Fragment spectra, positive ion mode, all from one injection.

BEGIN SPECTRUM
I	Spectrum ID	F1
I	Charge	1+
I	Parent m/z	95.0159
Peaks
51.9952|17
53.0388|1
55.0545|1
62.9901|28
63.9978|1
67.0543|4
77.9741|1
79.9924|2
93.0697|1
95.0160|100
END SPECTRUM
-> Ion formula C2H7O2S+; adduct and structure open. Elutes at 153 s.

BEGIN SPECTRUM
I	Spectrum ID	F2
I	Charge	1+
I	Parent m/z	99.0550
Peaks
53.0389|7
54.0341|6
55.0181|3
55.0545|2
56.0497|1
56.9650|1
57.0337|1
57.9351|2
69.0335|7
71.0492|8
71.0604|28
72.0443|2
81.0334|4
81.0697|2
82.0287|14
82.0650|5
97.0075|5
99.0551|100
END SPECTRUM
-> Ion formula C4H7N2O+; adduct and structure open. Elutes at 153 s.

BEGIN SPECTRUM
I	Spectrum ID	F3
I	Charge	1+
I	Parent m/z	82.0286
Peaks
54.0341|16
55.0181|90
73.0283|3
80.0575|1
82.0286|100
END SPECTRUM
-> Ion formula C4H4NO+; adduct and structure open. Elutes at 157 s.

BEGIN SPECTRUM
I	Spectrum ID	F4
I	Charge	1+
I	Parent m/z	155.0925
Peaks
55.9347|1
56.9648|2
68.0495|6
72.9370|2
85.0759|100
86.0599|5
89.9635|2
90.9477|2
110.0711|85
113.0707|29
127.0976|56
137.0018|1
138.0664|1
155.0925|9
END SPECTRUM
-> C6H11N4O+; most likely C6H10N4O as [M+H]+. No structure assigned. Elutes at 157 s.

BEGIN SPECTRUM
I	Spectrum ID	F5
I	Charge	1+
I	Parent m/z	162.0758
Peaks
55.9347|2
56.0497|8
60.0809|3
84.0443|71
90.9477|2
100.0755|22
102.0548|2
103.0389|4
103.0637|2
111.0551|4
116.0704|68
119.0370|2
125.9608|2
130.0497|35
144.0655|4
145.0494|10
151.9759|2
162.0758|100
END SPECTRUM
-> Peaks explained: 130.0497 C5H8NO3+, 116.0704 C5H10NO2+, 84.0443 C4H6NO+. [M+H]+ of Glutamic acid gamma methyl ester (C6H11NO4); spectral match. COC(=O)CCC(N)C(=O)O. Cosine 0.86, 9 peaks. Elutes at 161 s.

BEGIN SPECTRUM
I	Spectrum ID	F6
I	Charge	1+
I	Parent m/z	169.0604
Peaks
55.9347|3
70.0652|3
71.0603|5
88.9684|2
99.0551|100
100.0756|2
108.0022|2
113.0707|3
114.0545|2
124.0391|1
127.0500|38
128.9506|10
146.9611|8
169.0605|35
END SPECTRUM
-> Ion formula C7H9N2O3+; adduct and structure open. Elutes at 162 s.
Chance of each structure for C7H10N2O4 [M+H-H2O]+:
aspartyl-alanyl-diketopiperazine, CC1NC(=O)C(CC(=O)O)NC1=O: 0.49
2-(1-formyl-3-oxopiperazin-2-yl)acetic acid, O=CN1CCNC(=O)C1CC(=O)O: 0.04
not listed: 0.47

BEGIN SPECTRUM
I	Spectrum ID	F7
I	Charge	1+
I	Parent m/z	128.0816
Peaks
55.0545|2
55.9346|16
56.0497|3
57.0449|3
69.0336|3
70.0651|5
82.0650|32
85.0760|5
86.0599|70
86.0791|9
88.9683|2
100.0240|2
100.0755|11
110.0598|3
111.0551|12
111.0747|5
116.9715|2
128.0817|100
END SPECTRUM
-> Ion formula C5H10N3O+; adduct and structure open. Elutes at 162 s.

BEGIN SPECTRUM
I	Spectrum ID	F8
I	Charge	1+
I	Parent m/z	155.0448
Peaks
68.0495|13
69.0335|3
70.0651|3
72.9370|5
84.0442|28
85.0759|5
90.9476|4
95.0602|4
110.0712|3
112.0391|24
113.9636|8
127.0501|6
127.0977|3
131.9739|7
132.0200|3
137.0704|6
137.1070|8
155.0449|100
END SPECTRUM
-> Ion formula C6H7N2O3+; adduct and structure open. Elutes at 162 s.
Chance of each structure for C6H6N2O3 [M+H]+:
2-(2,4-dioxo-1H-pyrimidin-5-yl)acetaldehyde, O=CCc1c[nH]c(=O)[nH]c1=O: 0.11
not listed: 0.89

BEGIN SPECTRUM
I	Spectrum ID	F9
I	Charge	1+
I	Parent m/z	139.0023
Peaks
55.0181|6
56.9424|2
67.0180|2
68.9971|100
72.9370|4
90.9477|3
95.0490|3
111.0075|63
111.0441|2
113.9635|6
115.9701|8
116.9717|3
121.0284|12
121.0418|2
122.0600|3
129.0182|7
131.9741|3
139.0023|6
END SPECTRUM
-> Ion formula C6H3O4+; adduct and structure open. Another ion of the same compound would help confirm this. Elutes at 171 s.

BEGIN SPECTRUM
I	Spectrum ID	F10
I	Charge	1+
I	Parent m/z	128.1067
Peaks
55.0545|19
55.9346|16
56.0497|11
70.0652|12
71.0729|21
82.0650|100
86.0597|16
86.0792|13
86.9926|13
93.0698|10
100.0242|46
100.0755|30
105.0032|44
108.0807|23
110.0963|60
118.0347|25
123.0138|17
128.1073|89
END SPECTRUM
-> Ion formula C7H14NO+; adduct and structure open. Elutes at 171 s.
Chance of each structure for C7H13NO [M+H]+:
3-imino-5-methylhexan-2-one, CC(=O)C(=N)CC(C)C: 0.11
1-(pyrrolidin-1-yl)propan-2-one, CC(=O)CN1CCCC1: 0.03
not listed: 0.86

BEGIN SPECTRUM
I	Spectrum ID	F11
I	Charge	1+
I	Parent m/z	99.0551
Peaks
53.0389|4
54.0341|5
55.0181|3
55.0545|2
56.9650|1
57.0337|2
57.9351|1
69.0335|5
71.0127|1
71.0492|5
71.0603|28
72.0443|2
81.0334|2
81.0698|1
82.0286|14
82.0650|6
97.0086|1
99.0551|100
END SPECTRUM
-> Ion formula C4H7N2O+; adduct and structure open. Elutes at 173 s.

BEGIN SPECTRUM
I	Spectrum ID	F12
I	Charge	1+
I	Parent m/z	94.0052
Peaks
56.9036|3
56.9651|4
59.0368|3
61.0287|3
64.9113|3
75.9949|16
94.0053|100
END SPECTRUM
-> C2H5ClNO+; most likely C2H4ClNO as [M+H]+. No structure assigned. Elutes at 186 s.
Chance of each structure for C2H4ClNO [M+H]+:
Chloroacetamide, NC(=O)CCl: 0.41
N-chloroacetamide, CC(=O)NCl: 0.20
2-amino-2-chloroacetaldehyde, NC(Cl)C=O: 0.04
not listed: 0.35

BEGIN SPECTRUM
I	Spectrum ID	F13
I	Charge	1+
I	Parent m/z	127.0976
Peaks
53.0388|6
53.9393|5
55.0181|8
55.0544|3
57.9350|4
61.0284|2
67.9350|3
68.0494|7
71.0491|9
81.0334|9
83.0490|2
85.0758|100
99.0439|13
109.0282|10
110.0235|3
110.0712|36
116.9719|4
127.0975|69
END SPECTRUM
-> C5H11N4+; most likely C5H10N4 as [M+H]+. No structure assigned. Elutes at 187 s.
Chance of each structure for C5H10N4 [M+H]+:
2-(3-cyanopropyl)guanidine, N#CCCCN=C(N)N: 0.32
N=C(N)N1CCCC1=N (in silico): 0.06
5-methyl-4,5-dihydropyrimidine-2,6-diamine, CC1CN=C(N)N=C1N: 0.04
not listed: 0.58

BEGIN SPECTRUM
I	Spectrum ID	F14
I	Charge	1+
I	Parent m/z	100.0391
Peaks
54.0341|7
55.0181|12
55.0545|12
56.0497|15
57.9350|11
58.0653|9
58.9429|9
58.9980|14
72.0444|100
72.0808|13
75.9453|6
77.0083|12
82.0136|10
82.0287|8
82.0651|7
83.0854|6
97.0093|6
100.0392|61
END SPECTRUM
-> Ion formula C4H6NO2+; adduct and structure open. Elutes at 212 s.
Chance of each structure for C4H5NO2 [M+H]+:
Succinimide, O=C1CCC(=O)N1: 0.11
not listed: 0.89

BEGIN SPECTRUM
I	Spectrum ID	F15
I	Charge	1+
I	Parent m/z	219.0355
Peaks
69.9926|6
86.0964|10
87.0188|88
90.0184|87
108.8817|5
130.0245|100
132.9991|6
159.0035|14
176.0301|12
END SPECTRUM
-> Fragment formulas: 159.0035 C4H3N2O5+, 130.0245 C3H4N3O3+, 90.0184 C2H4NO3+, 87.0188 C2H3N2O2+. C5H7N4O6+; most likely C5H6N4O6 as [M+H]+. No structure assigned. Elutes at 230 s.
Chance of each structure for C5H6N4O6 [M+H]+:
NC(=O)NC(=O)NC(=O)NC(=O)C(=O)O (in silico): 0.14
not listed: 0.86

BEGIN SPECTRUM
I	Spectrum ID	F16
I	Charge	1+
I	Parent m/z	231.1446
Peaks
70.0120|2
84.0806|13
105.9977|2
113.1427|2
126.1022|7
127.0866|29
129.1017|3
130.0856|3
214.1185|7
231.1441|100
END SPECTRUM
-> C9H19N4O3+; most likely C9H18N4O3 as [M+H]+. No structure assigned. Elutes at 270 s.
Chance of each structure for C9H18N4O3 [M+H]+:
2-acetamido-6-(diaminomethylideneamino)hexanoic acid, CC(=O)NC(CCCCN=C(N)N)C(=O)O: 0.19
not listed: 0.81

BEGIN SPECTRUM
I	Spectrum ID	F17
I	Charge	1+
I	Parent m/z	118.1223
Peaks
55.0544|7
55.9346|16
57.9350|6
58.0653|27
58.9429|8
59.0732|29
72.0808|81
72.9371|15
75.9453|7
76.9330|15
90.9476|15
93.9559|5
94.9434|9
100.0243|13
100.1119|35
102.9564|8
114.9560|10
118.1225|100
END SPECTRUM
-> Peaks explained: 100.1119 C6H14N+, 72.0808 C4H10N+. Ion formula C6H16NO+; adduct and structure open. Elutes at 381 s.
Chance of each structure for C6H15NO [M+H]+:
N,N-Diethylethanolamine, CCN(CC)CCO: 0.27
not listed: 0.73

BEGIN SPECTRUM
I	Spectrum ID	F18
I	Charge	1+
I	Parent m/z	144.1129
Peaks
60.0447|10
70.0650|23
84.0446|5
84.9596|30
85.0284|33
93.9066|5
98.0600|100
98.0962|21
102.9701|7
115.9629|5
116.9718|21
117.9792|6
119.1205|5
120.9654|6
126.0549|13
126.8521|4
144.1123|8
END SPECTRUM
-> Ion formula C6H14N3O+; adduct and structure open. Another ion of the same compound would help confirm this. Elutes at 391 s.

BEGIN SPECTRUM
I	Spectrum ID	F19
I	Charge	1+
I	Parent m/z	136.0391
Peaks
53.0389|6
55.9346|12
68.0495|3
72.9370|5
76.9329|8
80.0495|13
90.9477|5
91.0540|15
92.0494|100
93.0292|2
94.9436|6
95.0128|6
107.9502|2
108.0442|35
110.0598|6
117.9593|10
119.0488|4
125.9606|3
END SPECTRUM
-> Main product ions: 108.0442 C6H6NO+, 95.0128 C5H3O2+, 92.0494 C6H6N+, 80.0495 C5H6N+, 53.0389 C4H5+. Ion formula C7H6NO2+; adduct and structure open. Elutes at 397 s.
Chance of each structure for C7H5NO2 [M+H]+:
1H-pyrano[3,2-b]pyrrol-5-one, O=c1ccc2[nH]ccc2o1: 0.13
2H-pyrano[3,4-c]pyrrol-4-one, O=c1occc2c[nH]cc12: 0.07
O=c1ccc2c[nH]cc2o1 (in silico): 0.06
1H-pyrano[4,3-b]pyrrol-4-one, O=c1occc2[nH]ccc12: 0.05
not listed: 0.69

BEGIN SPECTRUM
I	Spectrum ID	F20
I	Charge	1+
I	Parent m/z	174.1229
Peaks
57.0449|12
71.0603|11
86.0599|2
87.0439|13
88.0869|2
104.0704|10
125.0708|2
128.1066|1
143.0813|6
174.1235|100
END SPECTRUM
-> Assigned ions: 104.0704 C4H10NO2+, 87.0439 C4H7O2+, 71.0603 C3H7N2+, 57.0449 C2H5N2+. C7H16N3O2+; most likely C7H15N3O2 as [M+H]+. No structure assigned. Elutes at 398 s.
Chance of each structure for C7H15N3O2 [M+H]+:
CN=C(NC)NCCCC(=O)O (in silico): 0.21
not listed: 0.79

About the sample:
Source: Homo sapiens
Sample metadata: method: LC-MS/MS positive, data-dependent MS2 setting IE2; material: serum (reference material SRM 971)
Data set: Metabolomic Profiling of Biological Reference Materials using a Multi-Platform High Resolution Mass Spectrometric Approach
